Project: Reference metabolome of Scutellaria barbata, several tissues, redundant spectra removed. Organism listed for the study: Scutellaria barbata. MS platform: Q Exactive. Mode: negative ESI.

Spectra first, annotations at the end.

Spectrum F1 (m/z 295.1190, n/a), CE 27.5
SHORT: 85.0293 [C4H5O2-],121.0661 [C8H9O-],165.0926 [C10H13O2-]
MEDIUM: 57.0345 [C3H5O-],80.9653,95.0504 [C6H7O-],111.0453 [C6H7O2-],113.0610 [C6H9O2-],149.0975 [C10H13O-],171.1184 [C13H15-],207.1388 [C13H19O2-]
TALL: 189.1287 [C13H17O-],251.1292 [C14H19O4-],295.1190 [C15H19O6- (precursor)]
Spectrum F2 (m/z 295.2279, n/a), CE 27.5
SHORT: 57.0345,70.0910,125.0974,172.1062,278.2206
MEDIUM: 171.1029 [C9H15O3-]
TALL: 277.2173 [C18H29O2-],295.2279 [C18H31O3- (precursor)]
Spectrum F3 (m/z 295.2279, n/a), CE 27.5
SHORT: 59.0138 [C2H3O2-],61.9884,98.9561,114.0910,141.1287 [C9H17O-],155.1443 [C10H19O-],277.2173 [C18H29O2-],292.7597
MEDIUM: 249.2225 [C17H29O-]
TALL: 295.2279 [C18H31O3- (precursor)]
Spectrum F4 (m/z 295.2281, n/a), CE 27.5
SHORT: 57.0343,59.0138 [C2H3O2-],69.0920,69.0960,83.0503,97.0658,113.0974 [C7H13O-],171.1028,177.1284,179.1440 [C12H19O-],278.2197
MEDIUM: 195.1390 [C12H19O2-],277.2173 [C18H29O2-]
TALL: 295.2280 [C18H31O3- (precursor)]
Spectrum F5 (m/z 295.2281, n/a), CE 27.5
SHORT: 53.9860,57.0345 [C3H5O-],59.0139 [C2H3O2-],61.9884,141.0206,268.0632,278.2229
MEDIUM: 195.1393 [C12H19O2-],277.2170 [C18H29O2-]
TALL: 295.2279 [C18H31O3- (precursor)]
Spectrum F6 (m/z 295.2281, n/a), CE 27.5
SHORT: 59.0705,147.9015,163.0041,190.9982
MEDIUM: 267.0665
TALL: 171.1028 [C9H15O3-],277.2174 [C18H29O2-],295.2276 [C18H31O3- (precursor)]
Spectrum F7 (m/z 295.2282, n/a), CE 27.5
SHORT: 59.0138 [C2H3O2-],60.0265,125.0976 [C8H13O-],141.1285 [C9H17O-],164.9139,169.1233 [C10H17O2-],197.1188 [C11H17O3-],251.2386 [C17H31O-],268.0631,277.2177 [C18H29O2-]
TALL: 295.2279 [C18H31O3- (precursor)]
Spectrum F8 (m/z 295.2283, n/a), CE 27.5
SHORT: 57.0345 [C3H5O-],89.8789,113.0975 [C7H13O-],117.0345 [C8H5O-],127.1124 [C8H15O-],171.1025 [C9H15O3-],181.1233 [C11H17O2-],237.0578,277.2171 [C18H29O2-]
TALL: 295.2280 [C18H31O3- (precursor)]
Spectrum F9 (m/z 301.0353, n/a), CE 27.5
SHORT: 65.0033 [C4HO-],83.0139 [C4H3O2-],95.0139 [C5H3O2-],123.0089,133.0298 [C8H5O2-],135.0454,136.9881,151.0038,177.0195,211.0403 [C13H7O3-]
MEDIUM: 111.0089 [C5H3O3-],139.0039,166.9987
TALL: 301.0354 [C15H9O7- (precursor)]
Spectrum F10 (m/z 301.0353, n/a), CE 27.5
SHORT: 65.0033 [C4HO-],83.0139 [C4H3O2-],95.0139 [C5H3O2-],123.0090,133.0298 [C8H5O2-],135.0453,136.9882,177.0193,201.0560,211.0401 [C13H7O3-]
MEDIUM: 111.0089 [C5H3O3-],139.0039,166.9987
TALL: 301.0355 [C15H9O7- (precursor)]
Spectrum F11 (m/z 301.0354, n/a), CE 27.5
SHORT: 83.0141 [C4H3O2-],107.0141,110.0012,123.0092,134.0377,136.9883,164.9832,215.0353
MEDIUM: 65.0033 [C4HO-],135.0455,166.9989
TALL: 111.0090 [C5H3O3-],139.0040,301.0359 [C15H9O7- (precursor)]
Spectrum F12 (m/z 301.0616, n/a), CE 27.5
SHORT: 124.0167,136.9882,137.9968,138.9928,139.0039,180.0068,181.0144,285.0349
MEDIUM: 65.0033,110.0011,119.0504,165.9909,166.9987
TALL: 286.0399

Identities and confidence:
F1 (295.1190): Likely formula C15H20O6 ([M-H]-, ion C15H19O6-). Class: Prenol lipids.
Structure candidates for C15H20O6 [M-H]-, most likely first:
- CC(C=CC1(O)C2(C)CC(O)CC1(C)C(=O)O2)=CC(=O)O (0.10)
- other (0.90)
F2 (295.2279): Ion formula C18H31O3-; adduct and structure open. Class: Fatty Acyls.
F3 (295.2279): Ion formula C18H31O3-; adduct and structure open.
F4 (295.2281): Ion formula C18H31O3-; adduct and structure open.
F5 (295.2281): Ion formula C18H31O3-; adduct and structure open.
F6 (295.2281): Ion formula C18H31O3-; adduct and structure open.
F7 (295.2282): Ion formula C18H31O3-; adduct and structure open.
F8 (295.2283): Ion formula C18H31O3-; adduct and structure open.
F9 (301.0353): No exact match. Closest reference: Gossypetin, O=c1c(O)c(-c2ccc(O)c(O)c2)oc2c(O)c(O)cc(O)c12 ([M-H]- 317.0303), shifted by -15.9949 (-O). Ion C15H9O7-, neutral C15H10O7. Treat the relationship as a lead only.
F10 (301.0353): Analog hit: Gossypetin | O=c1c(O)c(-c2ccc(O)c(O)c2)oc2c(O)c(O)cc(O)c12 | [M-H]- | delta -15.9949 | -O. Likely C15H10O7, observed as [M-H]-. The scaffold is a hypothesis.
F11 (301.0354): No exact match. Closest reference: Gossypetin, O=c1c(O)c(-c2ccc(O)c(O)c2)oc2c(O)c(O)cc(O)c12 ([M-H]- 317.0303), shifted by -15.9949 (-O). That gives C15H10O7 ([M-H]-). The link is tentative.
F12 (301.0616): Unassigned.
